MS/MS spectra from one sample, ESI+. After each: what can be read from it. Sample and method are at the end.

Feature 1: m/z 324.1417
peaks = {324.1433: (30, "C14H23NNaO6+ (precursor)"), 307.1703: 1, 293.1194: 1, 279.1781: 9, 279.1216: (5, "C13H20NaO5+ (loss of CH3NO)"), 278.1451: 5, 277.1407: 62, 254.8357: 1, 159.1171: 1, 156.0358: 2, 155.0316: (100, "C5H8NaO4+"), 133.0500: 3, 124.1204: 2, 123.1169: (51, "C9H15+"), 121.0638: 1, 119.0861: 2, 115.0391: (10, "C5H7O3+"), 95.0859: 2, 81.0701: (17, "C6H9+"), 80.9483: 2, 67.0548: 2, 59.0611: 1}
ID: Likely formula C14H23NO6 ([M+Na]+, ion C14H23NNaO6+). Likely class: Fatty Acyls. Elutes at 3.9 min.

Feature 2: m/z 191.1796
peaks = {191.1792: (40, "C14H23+ (precursor)"), 167.9774: 7, 149.1323: (7, "C11H17+ (loss of C3H6)"), 149.0961: 5, 139.9826: 7, 135.1170: (100, "C10H15+ (loss of C4H8)"), 135.0808: 6, 128.0189: 30, 125.0706: 5, 121.1012: (28, "C9H13+ (loss of C5H10)"), 121.0646: 4, 119.0855: (5, "C9H11+ (loss of C5H12)"), 116.9666: 5, 109.1011: (7, "C8H13+ (loss of C6H10)"), 107.0855: (27, "C8H11+ (loss of C6H12)"), 95.0855: (7, "C7H11+ (loss of C7H12)"), 93.0700: (16, "C7H9+ (loss of C7H14)"), 83.0857: (18, "C6H11+"), 80.9480: 18, 73.0287: 7, 69.0703: (9, "C5H9+"), 57.0704: (5, "C4H9+")}
ID: Ion formula C14H23+; adduct and structure open. Elutes at 3.8 min.

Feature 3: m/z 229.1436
peaks = {189.1134: 1, 173.0811: 2, 117.0184: (28, "C4H5O4+"), 100.0111: 1, 99.0078: (100, "C4H3O3+"), 57.0704: (26, "C4H9+")}
ID: Likely formula C12H20O4 ([M+H]+, ion C12H21O4+). Likely class: Fatty Acyls. Elutes at 4.2 min.
Ranked candidates for C12H20O4 [M+H]+: bis(2-methylpropyl) (E)-but-2-enedioate, CC(C)COC(=O)C=CC(=O)OCC(C)C: 30%; Dibutyl maleate, CCCCOC(=O)C=CC(=O)OCCCC: 29%; bis(2-methylpropyl) 2-methylidenepropanedioate, C=C(C(=O)OCC(C)C)C(=O)OCC(C)C: 5%; other: 36%

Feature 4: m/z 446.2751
peaks = {430.2515: 9, 429.2484: (100, "C22H37O8+ (loss of NH3)"), 301.2001: (6, "C16H29O5+"), 283.1904: (6, "C16H27O4+"), 272.9576: 1, 216.1319: 1, 215.1281: (67, "C11H19O4+"), 197.1169: (6, "C11H17O3+"), 179.1068: (5, "C11H15O2+"), 173.8074: 1, 147.0654: (15, "C6H11O4+"), 129.0547: (31, "C6H9O3+"), 113.0596: 1, 111.0442: (33, "C6H7O2+"), 101.0596: (14, "C5H9O2+"), 83.0492: (4, "C5H7O+"), 82.9450: 1, 80.9478: 4, 69.0703: (18, "C5H9+"), 55.0547: 2}
ID: Ion formula C22H40NO8+; adduct and structure open. Elutes at 4.3 min.

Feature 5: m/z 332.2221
peaks = {332.2227: (100, "C20H30NO3+ (precursor)"), 315.2147: 7, 314.2114: (72, "C20H28NO2+ (loss of H2O)"), 286.2161: (12, "C19H28NO+ (loss of CH2O2)"), 276.1594: 1, 258.1493: (4, "C16H20NO2+ (loss of C4H10O)"), 240.2690: 9, 139.1119: 1, 91.0544: (18, "C7H7+"), 80.9480: 1, 74.0969: 1, 69.0703: 1, 58.0657: (7, "C3H8N+")}
ID: Tentative composition C20H30NO3+. Elutes at 4.5 min.

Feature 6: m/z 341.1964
peaks = {324.1917: 5, 323.2042: 12, 323.1878: 9, 295.2092: 4, 285.1341: (5, "C14H21O6+ (loss of C4H8)"), 268.1266: 7, 267.1227: (100, "C14H19O5+ (loss of C4H10O)"), 163.1120: (32, "C11H15O+"), 161.0817: (5, "C7H13O4+"), 159.0805: (5, "C11H11O+"), 149.0599: (42, "C9H9O2+"), 121.0653: 2, 119.0706: (10, "C5H11O3+"), 107.0493: (47, "C7H7O+"), 101.0709: 15, 101.0601: (14, "C5H9O2+"), 95.0856: 2, 83.0492: (13, "C5H7O+"), 81.0704: 3, 71.0495: (12, "C4H7O+"), 59.0611: 5, 57.0705: 2}
ID: Likely formula C18H28O6 ([M+H]+, ion C18H29O6+). Likely class: Benzene and substituted derivatives. Elutes at 3.7 min.
Ranked candidates for C18H28O6 [M+H]+: CC(C)(C)c1cc(CCC(=O)OCC(CO)(CO)CO)ccc1O (in silico): 21%; other: 79%

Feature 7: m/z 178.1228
peaks = {178.1225: (100, "C11H16NO+ (precursor)"), 158.8274: 2, 155.9739: 3, 153.9366: 1, 137.0813: 1, 126.0661: 2, 123.0797: (1, "C8H11O+ (loss of C3H5N)"), 119.0494: (27, "C8H7O+ (loss of C3H9N)"), 118.0864: 3, 91.0542: (8, "C7H7+ (loss of C4H9NO)"), 90.9090: 1, 88.0215: 8, 73.0288: 10, 58.0656: (15, "C3H8N+")}
ID: Ion formula C11H16NO+; adduct and structure open. Elutes at 4.2 min.
Ranked candidates for C11H16NO [M]+: trimethyl(phenacyl)azanium, C[N+](C)(C)CC(=O)c1ccccc1: 40%; (2-formylphenyl)methyl-trimethylazanium, C[N+](C)(C)Cc1ccccc1C=O: 14%; (3-formylphenyl)methyl-trimethylazanium, C[N+](C)(C)Cc1cccc(C=O)c1: 10%; (4-formylphenyl)methyl-trimethylazanium, C[N+](C)(C)Cc1ccc(C=O)cc1: 3%; other: 33%

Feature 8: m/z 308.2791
peaks = {291.2528: (19, "C16H35O4+ (loss of NH3)"), 221.1172: 10, 175.1115: 2, 159.1170: 3, 151.0967: (64, "C6H15O4+"), 147.1169: 3, 133.1013: (8, "C10H13+"), 133.0862: 27, 123.1169: 3, 119.0855: (11, "C9H11+"), 115.0391: 11, 109.1008: 3, 107.0704: (7, "C4H11O3+"), 105.0699: 4, 95.0856: 3, 89.0598: 100, 85.1013: (25, "C6H13+"), 85.0286: (12, "C4H5O2+"), 82.9450: 2, 80.9480: 21, 71.0858: (26, "C5H11+"), 57.0704: (26, "C4H9+")}
ID: Likely formula C16H34O4 ([M+NH4]+, ion C16H38NO4+). Likely class: Organooxygen compounds. Elutes at 4.4 min.
Ranked candidates for C16H34O4 [M+NH4]+: 2-[2-(2-decoxyethoxy)ethoxy]ethanol, CCCCCCCCCCOCCOCCOCCO: 49%; 2-[2-[2-(8-methylnonoxy)ethoxy]ethoxy]ethanol, CC(C)CCCCCCCOCCOCCOCCO: 14%; 2-[2-[2-(3-methylnonoxy)ethoxy]ethoxy]ethanol, CCCCCCC(C)CCOCCOCCOCCO: 6%; 2-[2-[2-(7-methylnonoxy)ethoxy]ethoxy]ethanol, CCC(C)CCCCCCOCCOCCOCCO: 4%; other: 27%

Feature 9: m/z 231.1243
peaks = {231.1246: (100, "C12H15N4O+ (precursor)"), 217.0883: 5, 190.0975: (17, "C10H12N3O+ (loss of C2H3N)"), 189.1138: (17, "C10H13N4+ (loss of C2H2O)"), 149.0712: (14, "C8H9N2O+ (loss of C4H6N2)"), 148.0871: (13, "C8H10N3+ (loss of C4H5NO)"), 86.9748: 3, 80.9482: 7, 62.9822: 3}
ID: Ion formula C12H15N4O+; adduct and structure open. Elutes at 4.5 min.

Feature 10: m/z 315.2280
peaks = {270.1960: 3, 269.1931: 7, 257.1943: 3, 256.1910: (36, "C14H26NO3+ (loss of C2H5NO)"), 238.1807: (6, "C14H24NO2+ (loss of C2H7NO2)"), 211.1691: (7, "C13H23O2+"), 201.1316: 3, 200.1284: (51, "C10H18NO3+"), 183.1209: 5, 182.1178: (100, "C10H16NO2+"), 164.1073: (28, "C10H14NO+"), 155.1069: (27, "C9H15O2+"), 149.0601: (9, "C9H9O2+"), 137.0965: (14, "C9H13O+"), 136.1123: (42, "C9H14N+"), 121.1013: (6, "C9H13+"), 119.0860: 4, 109.1013: (11, "C8H13+"), 95.0855: (7, "C7H11+"), 84.0445: 3, 59.0609: 3, 57.0705: 2}
ID: Ion formula C16H31N2O4+; adduct and structure open. Elutes at 4.1 min.

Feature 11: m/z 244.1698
peaks = {244.1688: (100, "C16H22NO+ (precursor)"), 227.1426: (2, "C16H19O+ (loss of NH3)"), 199.1480: (2, "C15H19+ (loss of CH3NO)"), 193.1949: 1, 137.1326: (4, "C10H17+"), 135.0805: (1, "C9H11O+"), 124.1199: 2, 123.1170: (9, "C9H15+"), 119.0853: (1, "C9H11+"), 111.1164: (2, "C8H15+"), 109.1013: (5, "C8H13+"), 105.0365: 2, 102.0914: (8, "C5H12NO+"), 97.1013: (4, "C7H13+"), 95.0856: (4, "C7H11+"), 91.0210: 2, 83.0857: (4, "C6H11+"), 81.0702: (6, "C6H9+"), 77.0057: 2, 71.0856: (2, "C5H11+"), 69.0702: (3, "C5H9+"), 57.0705: (3, "C4H9+")}
ID: Tentative composition C16H22NO+. Elutes at 3.7 min.

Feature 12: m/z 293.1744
peaks = {293.1765: (100, "C17H25O4+ (precursor)"), 275.1656: (3, "C17H23O3+ (loss of H2O)"), 253.1615: 3, 251.1249: 5, 249.1311: 3, 247.1699: (3, "C16H23O2+ (loss of CH2O2)"), 238.1153: 4, 237.1124: (59, "C13H17O4+ (loss of C4H8)"), 219.1022: (6, "C13H15O3+ (loss of C4H10O)"), 209.1175: (25, "C12H17O3+ (loss of C5H8O)"), 191.1068: (9, "C12H15O2+"), 181.0499: (17, "C9H9O4+"), 173.0964: (5, "C12H13O+"), 163.1120: (3, "C11H15O+"), 159.0809: (5, "C11H11O+"), 153.0550: (7, "C8H9O3+"), 149.1327: (4, "C11H17+"), 149.0964: (4, "C10H13O+"), 121.0649: (3, "C8H9O+"), 111.0442: (5, "C6H7O2+"), 107.0856: (4, "C8H11+"), 57.0704: (17, "C4H9+")}
ID: Ion formula C17H25O4+; adduct and structure open. Elutes at 3.7 min.

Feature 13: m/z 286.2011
peaks = {272.1206: 3, 270.1786: 6, 269.1751: (77, "C15H25O4+ (loss of NH3)"), 268.1267: 3, 251.2007: 2, 241.1593: 5, 225.0728: 5, 196.1423: 5, 195.1382: (100, "C12H19O2+ (loss of C3H9NO2)"), 193.1588: (8, "C13H21O+ (loss of C2H7NO3)"), 191.1435: 3, 151.1486: (6, "C11H19+"), 149.1327: 2, 139.0756: (5, "C8H11O2+"), 137.0965: (7, "C9H13O+"), 135.0800: (8, "C9H11O+"), 125.0962: (5, "C8H13O+"), 123.1169: 2, 109.1014: (8, "C8H13+"), 95.0858: 2, 69.0703: 2, 57.0704: 3}
ID: Ion formula C15H28NO4+; adduct and structure open. Elutes at 4.0 min.

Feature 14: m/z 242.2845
peaks = {242.2845: (100, "C16H36N+ (precursor)"), 230.1848: 1, 198.1981: 1, 179.0460: 1, 177.9803: 1, 123.1171: 8, 102.0914: 23, 97.1018: 1, 95.0854: 1, 85.1014: (19, "C6H13+"), 85.0649: 1, 83.0856: 1, 81.0701: 4, 80.9480: 1, 71.0859: (25, "C5H11+"), 69.0702: 1, 62.0605: 4, 58.0738: 1, 57.0704: (37, "C4H9+")}
ID: Ion formula C16H36N+; adduct and structure open. Likely class: Organonitrogen compounds. Elutes at 4.5 min.

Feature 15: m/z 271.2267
peaks = {217.1954: (18, "C16H25+ (loss of 3 H2O)"), 207.2106: (16, "C15H27+ (loss of CH2O2 + H2O)"), 151.1482: (22, "C11H19+"), 137.1328: (45, "C10H17+"), 135.1168: (24, "C10H15+"), 133.0683: 15, 123.1169: (66, "C9H15+"), 121.1011: (17, "C9H13+"), 111.1169: (51, "C8H15+"), 109.1012: (72, "C8H13+"), 97.1013: (72, "C7H13+"), 95.0856: (100, "C7H11+"), 85.0649: (39, "C5H9O+"), 83.0857: (70, "C6H11+"), 81.0701: (79, "C6H9+"), 77.0058: 16, 71.0858: (19, "C5H11+"), 71.0494: (37, "C4H7O+"), 69.0702: (93, "C5H9+"), 67.0546: (25, "C5H7+"), 57.0704: (61, "C4H9+"), 55.0547: (29, "C4H7+")}
ID: Ion formula C16H31O3+; adduct and structure open. Elutes at 4.4 min.

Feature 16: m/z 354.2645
peaks = {354.2652: (35, "C20H36NO4+ (precursor)"), 313.2575: 8, 312.2532: (78, "C18H34NO3+ (loss of C2H2O)"), 294.2425: (17, "C18H32NO2+ (loss of C2H4O2)"), 242.1392: (44, "C12H20NO4+"), 224.1288: (41, "C12H18NO3+"), 206.1177: 9, 201.1323: 6, 200.1284: (100, "C10H18NO3+"), 196.1334: (10, "C11H18NO2+"), 183.1021: (25, "C10H15O3+"), 182.1179: (95, "C10H16NO2+"), 178.1231: (7, "C11H16NO+"), 165.0915: (24, "C10H13O2+"), 164.1073: (10, "C10H14NO+"), 154.1229: (8, "C9H16NO+"), 137.0963: (11, "C9H13O+"), 136.1122: (12, "C9H14N+"), 119.0855: (7, "C9H11+"), 109.1014: (11, "C8H13+"), 71.0859: (26, "C5H11+"), 57.0705: (20, "C4H9+")}
ID: Ion formula C20H36NO4+; adduct and structure open. Elutes at 4.4 min.

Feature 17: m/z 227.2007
peaks = {227.2017: (10, "C14H27O2+ (precursor)"), 191.1796: (70, "C14H23+ (loss of 2 H2O)"), 151.1483: (85, "C11H19+ (loss of C3H8O2)"), 149.1327: (56, "C11H17+ (loss of C3H10O2)"), 135.1169: 43, 127.1116: (8, "C8H15O+"), 123.1170: (41, "C9H15+"), 121.1013: (59, "C9H13+"), 111.1169: (9, "C8H15+"), 109.1013: (100, "C8H13+"), 107.0856: (39, "C8H11+"), 99.0804: (18, "C6H11O+"), 97.1014: (14, "C7H13+"), 95.0856: (99, "C7H11+"), 93.0700: (9, "C7H9+"), 85.0649: (19, "C5H9O+"), 83.0857: (33, "C6H11+"), 81.0701: (23, "C6H9+"), 71.0858: (7, "C5H11+"), 69.0702: (69, "C5H9+"), 67.0546: (8, "C5H7+"), 57.0704: (9, "C4H9+")}
ID: Likely formula C14H26O2 ([M+H]+, ion C14H27O2+). Elutes at 3.9 min.

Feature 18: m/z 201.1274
peaks = {201.1281: (100, "C14H17O+ (precursor)"), 173.0966: (13, "C12H13O+ (loss of C2H4)"), 160.0885: (3, "C11H12O+•"), 159.0811: (26, "C11H11O+ (loss of C3H6)"), 155.9746: 3, 151.1480: 4, 146.9618: 9, 145.0650: (8, "C10H9O+ (loss of C4H8)"), 135.9647: 3, 135.9457: 2, 131.9747: 4, 128.9510: 4, 128.1434: 8, 121.0651: (3, "C8H9O+ (loss of C6H8)"), 95.0856: (8, "C7H11+"), 82.9451: 2, 81.0702: (3, "C6H9+"), 80.9480: 4, 77.0059: 3, 76.9282: 7, 69.0704: (2, "C5H9+"), 55.0545: (2, "C4H7+")}
ID: Ion formula C14H17O+; adduct and structure open. Elutes at 3.8 min.

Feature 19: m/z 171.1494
peaks = {171.1494: (100, "C9H19N2O+ (precursor)"), 148.9773: 33, 147.9454: 7, 143.0859: 2, 142.1466: 27, 135.1166: 2, 130.9664: 16, 130.0615: 20, 125.9611: 8, 124.9743: 3, 113.1074: (8, "C6H13N2+ (loss of C3H6O)"), 107.9502: 3, 106.9633: 9, 100.1122: (36, "C6H14N+ (loss of C3H5NO)"), 89.9397: 3, 89.0711: (74, "C3H9N2O+ (loss of C6H10)"), 88.9527: 52, 83.0857: (15, "C6H11+ (loss of C3H8N2O)"), 72.0811: 3, 72.0448: (48, "C3H6NO+ (loss of C6H13N)"), 69.0701: (3, "C5H9+"), 55.0547: (9, "C4H7+")}
ID: Likely formula C9H18N2O ([M+H]+, ion C9H19N2O+). Elutes at 3.7 min.
Ranked candidates for C9H18N2O [M+H]+: 3-Cyclohexyl-1,1-dimethylurea, CN(C)C(=O)NC1CCCCC1: 33%; 1-Cyclohexyl-3-ethylurea, CCNC(=O)NC1CCCCC1: 4%; other: 63%

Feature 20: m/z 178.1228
peaks = {178.1226: (100, "C11H16NO+ (precursor)"), 172.9518: 3, 155.9750: 1, 154.9418: 2, 149.0240: 1, 136.0860: 1, 136.0759: (2, "C8H10NO+ (loss of C3H6)"), 128.9511: 1, 119.0491: (25, "C8H7O+ (loss of C3H9N)"), 118.0864: 7, 106.9333: 1, 96.9592: 1, 91.0542: (5, "C7H7+ (loss of C4H9NO)"), 88.0215: 6, 73.0286: 8, 61.8912: 1, 58.0656: (11, "C3H8N+")}
ID: Ion formula C11H16NO+; adduct and structure open. Elutes at 3.8 min.
Ranked candidates for C11H16NO [M]+: trimethyl(phenacyl)azanium, C[N+](C)(C)CC(=O)c1ccccc1: 40%; (2-formylphenyl)methyl-trimethylazanium, C[N+](C)(C)Cc1ccccc1C=O: 14%; (3-formylphenyl)methyl-trimethylazanium, C[N+](C)(C)Cc1cccc(C=O)c1: 10%; (4-formylphenyl)methyl-trimethylazanium, C[N+](C)(C)Cc1ccc(C=O)cc1: 3%; other: 33%

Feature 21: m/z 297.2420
peaks = {279.2318: (74, "C18H31O2+ (loss of H2O)"), 261.2209: (15, "C18H29O+ (loss of 2 H2O)"), 243.2109: (12, "C18H27+ (loss of 3 H2O)"), 233.2268: (15, "C17H29+ (loss of CH2O2 + H2O)"), 203.1797: (12, "C15H23+ (loss of C3H10O3)"), 155.1071: (11, "C9H15O2+"), 151.1483: (11, "C11H19+"), 149.1327: (37, "C11H17+"), 139.1119: (19, "C9H15O+"), 137.1326: (14, "C10H17+"), 137.0963: (41, "C9H13O+"), 135.1168: (14, "C10H15+"), 123.1170: (26, "C9H15+"), 121.1013: (23, "C9H13+"), 111.1168: (14, "C8H15+"), 111.0805: (13, "C7H11O+"), 109.1013: (100, "C8H13+"), 107.0859: (15, "C8H11+"), 95.0855: (42, "C7H11+"), 83.0856: (17, "C6H11+"), 81.0700: (14, "C6H9+"), 69.0702: (31, "C5H9+")}
ID: Ion formula C18H33O3+; adduct and structure open. Elutes at 4.3 min.

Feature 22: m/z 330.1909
peaks = {313.2198: 10, 312.2002: 6, 311.2044: 7, 138.1279: (24, "C9H16N+"), 133.0495: (5, "C5H9O4+"), 123.1169: (100, "C9H15+"), 121.1013: (4, "C9H13+"), 116.0708: (8, "C5H10NO2+"), 115.0390: (19, "C5H7O3+"), 109.1014: (5, "C8H13+"), 98.9842: 16, 95.0856: (11, "C7H11+"), 82.0653: (5, "C5H8N+"), 81.0701: (52, "C6H9+"), 79.0544: (5, "C6H7+"), 74.0967: (4, "C4H12N+"), 69.0703: (12, "C5H9+"), 67.0546: (6, "C5H7+"), 58.0656: (11, "C3H8N+"), 57.0705: (4, "C4H9+"), 56.0500: (14, "C3H6N+"), 55.0548: (6, "C4H7+")}
ID: Likely formula C16H27NO6 ([M+H]+, ion C16H28NO6+). Elutes at 3.7 min.

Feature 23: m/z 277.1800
peaks = {259.1697: (5, "C17H23O2+ (loss of H2O)"), 235.1685: 4, 231.1774: 5, 230.8822: 2, 222.1214: 4, 221.1176: (53, "C13H17O3+ (loss of C4H8)"), 217.1044: 9, 213.0767: 2, 203.1069: (17, "C13H15O2+ (loss of C4H10O)"), 203.0888: 13, 189.0733: 12, 175.0578: 10, 166.0583: 2, 165.0548: (100, "C9H9O3+"), 161.0418: 7, 156.0131: 7, 154.0168: 4, 147.0442: (76, "C9H7O2+"), 123.0443: (6, "C7H7O2+"), 69.0704: (5, "C5H9+"), 57.0704: (59, "C4H9+"), 55.0548: (4, "C4H7+")}
ID: Ion formula C17H25O3+; adduct and structure open. Likely class: Cinnamic acids and derivatives. Elutes at 4.1 min.

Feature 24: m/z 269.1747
peaks = {269.1718: 7, 237.1489: 4, 196.1416: 6, 195.1382: (100, "C12H19O2+ (loss of C3H6O2)"), 193.1589: (10, "C13H21O+ (loss of C2H4O3)"), 191.1433: (7, "C13H19O+ (loss of C2H6O3)"), 175.1485: (4, "C13H19+ (loss of C2H6O4)"), 167.1432: (9, "C11H19O+"), 151.1483: (13, "C11H19+"), 149.1327: (13, "C11H17+"), 139.0755: (13, "C8H11O2+"), 137.0963: (9, "C9H13O+"), 135.0806: (12, "C9H11O+"), 125.0963: (4, "C8H13O+"), 123.1170: (5, "C9H15+"), 111.0808: 3, 109.1013: (21, "C8H13+"), 107.0858: (4, "C8H11+"), 95.0856: (7, "C7H11+"), 83.0857: 3, 73.0651: (6, "C4H9O+"), 57.0704: (8, "C4H9+")}
ID: Likely formula C15H24O4 ([M+H]+, ion C15H25O4+). Elutes at 4.0 min.

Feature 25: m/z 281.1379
peaks = {239.1066: 5, 147.0653: (7, "C6H11O4+"), 136.0837: 3, 135.0805: (100, "C9H11O+"), 129.0546: (8, "C6H9O3+"), 121.0649: (5, "C8H9O+"), 119.0855: (8, "C9H11+"), 111.0442: (9, "C6H7O2+"), 108.0889: 2, 107.0856: (44, "C8H11+"), 105.0702: 2, 99.0441: 3, 91.0389: (7, "C3H7O3+"), 87.0440: 2, 85.0286: (11, "C4H5O2+"), 83.0493: (11, "C5H7O+"), 81.0338: (5, "C5H5O+"), 73.0286: 2, 69.0339: (36, "C4H5O+"), 61.0289: (8, "C2H5O2+"), 57.0340: (10, "C3H5O+"), 55.0548: 3}
ID: Ion formula C15H21O5+; adduct and structure open. Elutes at 3.9 min.
Ranked candidates for C15H22O6 [M+H-H2O]+: Cc1ccc(C2OC(CO)C(O)C(C(O)CO)O2)cc1C: 27%; Cc1ccc(C2OCC(O)C(C(O)C(O)CO)O2)cc1C: 9%; Cc1ccc(C2OCC(O)C(C(O)C(O)CO)O2)c(C)c1: 7%; other: 57%

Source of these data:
Source given for the study: environmental samples
Acquired on: Q Exactive
Preparation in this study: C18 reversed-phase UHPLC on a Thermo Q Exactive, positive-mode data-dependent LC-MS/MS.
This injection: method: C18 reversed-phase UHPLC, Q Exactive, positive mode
Title: EMP 500 Metabolomics
Keywords: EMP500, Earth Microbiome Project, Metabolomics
